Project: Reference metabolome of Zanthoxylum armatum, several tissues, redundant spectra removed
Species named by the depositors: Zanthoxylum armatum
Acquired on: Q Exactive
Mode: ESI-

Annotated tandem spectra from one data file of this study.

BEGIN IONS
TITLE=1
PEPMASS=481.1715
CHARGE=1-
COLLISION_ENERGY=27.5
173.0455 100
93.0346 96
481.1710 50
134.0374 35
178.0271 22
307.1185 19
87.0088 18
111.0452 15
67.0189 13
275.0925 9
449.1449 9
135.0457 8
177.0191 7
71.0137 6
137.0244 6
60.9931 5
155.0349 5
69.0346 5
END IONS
Likely formula C23H30O11 ([M-H]-, ion C23H29O11-). Class: Organooxygen compounds.
Fragment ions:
- 60.9931 CHO3-
- 67.0189 C4H3O-
- 69.0346 C4H5O-
- 71.0137 C3H3O2-
- 87.0088 C3H3O3-
- 93.0346 C6H5O-
- 111.0452 C6H7O2-
- 134.0374 C8H6O2-•
- 135.0457 C8H7O2-
- 137.0244 C7H5O3-
- 155.0349 C7H7O4-
- 173.0455 C7H9O5-
- 177.0191 C9H5O4-
- 178.0271 C9H6O4-•
- 275.0925 C15H15O5-
- 307.1185 C16H19O6- loss of C7H10O5
- 449.1449 C22H25O10- loss of CH4O
- 481.1710 C23H29O11- precursor

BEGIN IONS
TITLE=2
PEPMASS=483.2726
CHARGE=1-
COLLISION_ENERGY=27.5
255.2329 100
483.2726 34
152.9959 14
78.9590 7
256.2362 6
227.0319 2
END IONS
lysophosphatidylglycerol; LPG 16:0; C22H45O9P; [M-H]-. The spectrum gives chain length, not branching or attachment site.
Fragment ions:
- 78.9590 O3P-
- 152.9959 C3H6O5P-
- 255.2329 C16H31O2-
- 483.2726 C22H44O9P- precursor

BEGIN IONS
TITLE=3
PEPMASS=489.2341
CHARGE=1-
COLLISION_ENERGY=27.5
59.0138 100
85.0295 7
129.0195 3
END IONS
Composition C23H37O11-; not identified further.
Fragment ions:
- 59.0138 C2H3O2-
- 85.0295 C4H5O2-

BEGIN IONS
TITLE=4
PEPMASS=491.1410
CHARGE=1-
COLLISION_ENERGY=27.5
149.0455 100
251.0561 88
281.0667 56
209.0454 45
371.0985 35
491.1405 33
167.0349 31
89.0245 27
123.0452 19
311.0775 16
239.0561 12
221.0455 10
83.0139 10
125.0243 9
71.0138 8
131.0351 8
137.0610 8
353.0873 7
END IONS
Composition C20H27O14-; not identified further. Class: Organooxygen compounds.
Fragment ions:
- 71.0138 C3H3O2-
- 83.0139 C4H3O2-
- 89.0245 C3H5O3-
- 123.0452 C7H7O2-
- 125.0243 C6H5O3-
- 131.0351 C5H7O4-
- 137.0610 C8H9O2-
- 149.0455 C5H9O5-
- 167.0349 C8H7O4-
- 209.0454 C10H9O5-
- 221.0455 C11H9O5-
- 239.0561 C11H11O6-
- 251.0561 C12H11O6-
- 281.0667 C13H13O7-
- 311.0775 C14H15O8- loss of C6H12O6
- 371.0985 C16H19O10- loss of C4H8O4
- 491.1405 C20H27O14- precursor

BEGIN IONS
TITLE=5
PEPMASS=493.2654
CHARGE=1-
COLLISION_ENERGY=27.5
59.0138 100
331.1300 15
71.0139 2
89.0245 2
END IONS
Composition C23H41O11-; not identified further.
Fragment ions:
- 59.0138 C2H3O2-

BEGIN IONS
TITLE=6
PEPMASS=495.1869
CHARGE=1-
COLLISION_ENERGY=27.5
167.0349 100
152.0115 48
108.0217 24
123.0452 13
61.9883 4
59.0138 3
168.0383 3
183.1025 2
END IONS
Likely formula C24H32O11 ([M-H]-, ion C24H31O11-). Class: Tannins.
Fragment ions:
- 108.0217 C6H4O2-•
- 123.0452 C7H7O2-
- 152.0115 C7H4O4-•
- 167.0349 C8H7O4-

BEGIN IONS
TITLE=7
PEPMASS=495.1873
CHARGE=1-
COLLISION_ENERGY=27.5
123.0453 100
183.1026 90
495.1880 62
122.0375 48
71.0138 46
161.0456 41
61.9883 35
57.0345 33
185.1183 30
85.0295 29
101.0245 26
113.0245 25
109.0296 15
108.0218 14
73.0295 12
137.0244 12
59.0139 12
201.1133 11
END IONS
Composition C24H31O11-; not identified further.
Fragment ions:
- 57.0345 C3H5O-
- 59.0139 C2H3O2-
- 71.0138 C3H3O2-
- 73.0295 C3H5O2-
- 85.0295 C4H5O2-
- 101.0245 C4H5O3-
- 108.0218 C6H4O2-•
- 109.0296 C6H5O2-
- 113.0245 C5H5O3-
- 122.0375 C7H6O2-•
- 123.0453 C7H7O2-
- 137.0244 C7H5O3-
- 161.0456 C6H9O5-
- 183.1026 C10H15O3-
- 185.1183 C10H17O3-
- 201.1133 C10H17O4-
- 495.1880 C24H31O11- precursor

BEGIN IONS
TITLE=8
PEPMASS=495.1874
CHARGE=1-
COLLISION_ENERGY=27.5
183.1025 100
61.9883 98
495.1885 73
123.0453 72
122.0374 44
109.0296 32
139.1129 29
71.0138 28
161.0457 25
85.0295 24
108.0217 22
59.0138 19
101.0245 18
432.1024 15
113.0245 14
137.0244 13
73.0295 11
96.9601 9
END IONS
Composition C24H31O11-; not identified further.
Fragment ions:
- 59.0138 C2H3O2-
- 71.0138 C3H3O2-
- 73.0295 C3H5O2-
- 85.0295 C4H5O2-
- 101.0245 C4H5O3-
- 108.0217 C6H4O2-•
- 109.0296 C6H5O2-
- 113.0245 C5H5O3-
- 122.0374 C7H6O2-•
- 123.0453 C7H7O2-
- 137.0244 C7H5O3-
- 139.1129 C9H15O-
- 161.0457 C6H9O5-
- 183.1025 C10H15O3-
- 495.1885 C24H31O11- precursor

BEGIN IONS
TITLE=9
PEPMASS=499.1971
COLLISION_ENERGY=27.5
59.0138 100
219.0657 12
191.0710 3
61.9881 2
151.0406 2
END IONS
Unknown.

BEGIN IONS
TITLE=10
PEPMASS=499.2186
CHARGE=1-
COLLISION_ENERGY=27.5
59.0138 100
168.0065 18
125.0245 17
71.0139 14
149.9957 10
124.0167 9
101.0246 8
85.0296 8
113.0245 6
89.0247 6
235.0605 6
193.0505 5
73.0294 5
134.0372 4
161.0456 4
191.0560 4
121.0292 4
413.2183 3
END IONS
Best ion formula, uncertain: C24H35O11-.
Fragment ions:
- 59.0138 C2H3O2-
- 71.0139 C3H3O2-
- 73.0294 C3H5O2-
- 85.0296 C4H5O2-
- 89.0247 C3H5O3-
- 101.0246 C4H5O3-
- 113.0245 C5H5O3-
- 125.0245 C6H5O3-
- 168.0065 C7H4O5-•
- 193.0505 C10H9O4-

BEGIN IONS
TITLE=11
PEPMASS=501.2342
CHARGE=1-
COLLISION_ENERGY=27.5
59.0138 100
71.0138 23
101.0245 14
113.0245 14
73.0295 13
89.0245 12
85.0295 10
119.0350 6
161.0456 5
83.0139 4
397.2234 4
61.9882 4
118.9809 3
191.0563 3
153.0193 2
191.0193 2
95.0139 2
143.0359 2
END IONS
Likely formula C24H38O11 ([M-H]-, ion C24H37O11-). Class: Prenol lipids.
Fragment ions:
- 59.0138 C2H3O2-
- 71.0138 C3H3O2-
- 73.0295 C3H5O2-
- 83.0139 C4H3O2-
- 85.0295 C4H5O2-
- 89.0245 C3H5O3-
- 101.0245 C4H5O3-
- 113.0245 C5H5O3-
- 119.0350 C4H7O4-
- 161.0456 C6H9O5-
- 397.2234 C21H33O7- loss of C3H4O4

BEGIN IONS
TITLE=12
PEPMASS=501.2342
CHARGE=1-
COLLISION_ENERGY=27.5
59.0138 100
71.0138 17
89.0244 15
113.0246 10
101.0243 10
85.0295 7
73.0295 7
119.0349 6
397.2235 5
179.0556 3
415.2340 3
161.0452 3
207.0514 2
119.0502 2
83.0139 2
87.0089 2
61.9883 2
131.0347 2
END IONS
Likely formula C24H38O11 ([M-H]-, ion C24H37O11-). Class: Prenol lipids.
Fragment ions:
- 59.0138 C2H3O2-
- 71.0138 C3H3O2-
- 73.0295 C3H5O2-
- 85.0295 C4H5O2-
- 89.0244 C3H5O3-
- 101.0243 C4H5O3-
- 113.0246 C5H5O3-
- 119.0349 C4H7O4-
- 397.2235 C21H33O7- loss of C3H4O4

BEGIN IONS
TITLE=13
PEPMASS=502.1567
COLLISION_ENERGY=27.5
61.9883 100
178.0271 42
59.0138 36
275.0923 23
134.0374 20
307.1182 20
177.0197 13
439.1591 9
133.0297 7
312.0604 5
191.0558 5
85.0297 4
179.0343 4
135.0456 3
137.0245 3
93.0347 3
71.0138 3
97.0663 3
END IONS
Unknown.

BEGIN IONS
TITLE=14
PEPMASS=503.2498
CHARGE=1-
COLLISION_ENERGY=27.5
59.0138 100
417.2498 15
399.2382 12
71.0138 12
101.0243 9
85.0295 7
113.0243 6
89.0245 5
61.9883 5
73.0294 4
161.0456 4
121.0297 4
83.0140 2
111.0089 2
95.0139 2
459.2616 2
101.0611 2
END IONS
Likely formula C24H40O11 ([M-H]-, ion C24H39O11-). Class: Prenol lipids.
Fragment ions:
- 59.0138 C2H3O2-
- 71.0138 C3H3O2-
- 85.0295 C4H5O2-
- 89.0245 C3H5O3-
- 101.0243 C4H5O3-
- 113.0243 C5H5O3-
- 417.2498 C21H37O8- loss of C3H2O3

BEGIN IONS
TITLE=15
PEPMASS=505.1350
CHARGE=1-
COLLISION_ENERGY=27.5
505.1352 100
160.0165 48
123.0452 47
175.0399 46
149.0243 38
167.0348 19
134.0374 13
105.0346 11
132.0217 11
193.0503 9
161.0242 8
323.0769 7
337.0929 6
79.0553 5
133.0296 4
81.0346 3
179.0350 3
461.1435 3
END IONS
Likely formula C24H26O12 ([M-H]-, ion C24H25O12-).
Fragment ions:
- 79.0553 C6H7-
- 81.0346 C5H5O-
- 105.0346 C7H5O-
- 123.0452 C7H7O2-
- 133.0296 C8H5O2-
- 134.0374 C8H6O2-•
- 149.0243 C8H5O3-
- 161.0242 C9H5O3-
- 167.0348 C8H7O4-
- 175.0399 C10H7O3-
- 179.0350 C9H7O4-
- 193.0503 C10H9O4-
- 323.0769 C15H15O8- loss of C9H10O4
- 337.0929 C16H17O8- loss of C8H8O4
- 505.1352 C24H25O12- precursor

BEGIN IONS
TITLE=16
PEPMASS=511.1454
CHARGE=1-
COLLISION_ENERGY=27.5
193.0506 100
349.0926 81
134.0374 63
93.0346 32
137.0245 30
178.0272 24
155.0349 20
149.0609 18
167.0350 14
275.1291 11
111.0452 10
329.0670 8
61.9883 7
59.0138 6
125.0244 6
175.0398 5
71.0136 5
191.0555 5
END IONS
Likely formula C23H28O13 ([M-H]-, ion C23H27O13-).
Fragment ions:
- 59.0138 C2H3O2-
- 71.0136 C3H3O2-
- 93.0346 C6H5O-
- 111.0452 C6H7O2-
- 125.0244 C6H5O3-
- 134.0374 C8H6O2-•
- 137.0245 C7H5O3-
- 149.0609 C9H9O2-
- 155.0349 C7H7O4-
- 167.0350 C8H7O4-
- 175.0398 C10H7O3-
- 178.0272 C9H6O4-•
- 193.0506 C10H9O4-
- 275.1291 C16H19O4-
- 329.0670 C17H13O7- loss of C6H14O6
- 349.0926 C17H17O8- loss of C6H10O5

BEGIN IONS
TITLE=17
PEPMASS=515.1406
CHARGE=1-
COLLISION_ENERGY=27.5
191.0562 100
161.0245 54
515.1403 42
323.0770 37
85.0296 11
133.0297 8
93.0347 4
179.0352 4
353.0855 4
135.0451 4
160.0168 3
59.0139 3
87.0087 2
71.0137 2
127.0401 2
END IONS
Composition C22H27O14-; not identified further.
Fragment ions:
- 85.0296 C4H5O2-
- 93.0347 C6H5O-
- 133.0297 C8H5O2-
- 161.0245 C9H5O3-
- 179.0352 C9H7O4-
- 191.0562 C7H11O6-
- 323.0770 C15H15O8- loss of C7H12O6
- 515.1403 C22H27O14- precursor

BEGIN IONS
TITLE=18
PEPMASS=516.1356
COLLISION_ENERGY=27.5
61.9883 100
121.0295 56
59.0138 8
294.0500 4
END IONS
Unassigned.

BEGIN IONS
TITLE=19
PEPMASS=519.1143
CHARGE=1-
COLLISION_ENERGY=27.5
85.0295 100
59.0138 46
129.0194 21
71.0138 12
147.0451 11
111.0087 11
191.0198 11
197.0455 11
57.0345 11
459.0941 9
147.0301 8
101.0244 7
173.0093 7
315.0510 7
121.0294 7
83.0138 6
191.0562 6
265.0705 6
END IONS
Likely formula C24H24O13 ([M-H]-, ion C24H23O13-).
Fragment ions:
- 57.0345 C3H5O-
- 59.0138 C2H3O2-
- 71.0138 C3H3O2-
- 83.0138 C4H3O2-
- 85.0295 C4H5O2-
- 101.0244 C4H5O3-
- 111.0087 C5H3O3-
- 121.0294 C7H5O2-
- 129.0194 C5H5O4-
- 147.0301 C5H7O5-
- 147.0451 C9H7O2-
- 173.0093 C6H5O6-
- 191.0198 C6H7O7-
- 191.0562 C7H11O6-
- 197.0455 C9H9O5-
- 315.0510 C16H11O7-
- 459.0941 C22H19O11- loss of C2H4O2

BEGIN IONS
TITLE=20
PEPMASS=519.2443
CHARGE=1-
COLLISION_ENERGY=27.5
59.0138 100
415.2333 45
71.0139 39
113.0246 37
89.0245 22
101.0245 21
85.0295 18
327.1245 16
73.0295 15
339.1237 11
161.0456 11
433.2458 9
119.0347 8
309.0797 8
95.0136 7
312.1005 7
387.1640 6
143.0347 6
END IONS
Composition C24H39O12-; not identified further.
Fragment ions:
- 59.0138 C2H3O2-
- 71.0139 C3H3O2-
- 73.0295 C3H5O2-
- 85.0295 C4H5O2-
- 89.0245 C3H5O3-
- 95.0136 C5H3O2-
- 101.0245 C4H5O3-
- 113.0246 C5H5O3-
- 119.0347 C4H7O4-
- 143.0347 C6H7O4-
- 161.0456 C6H9O5-
- 433.2458 C21H37O9- loss of C3H2O3
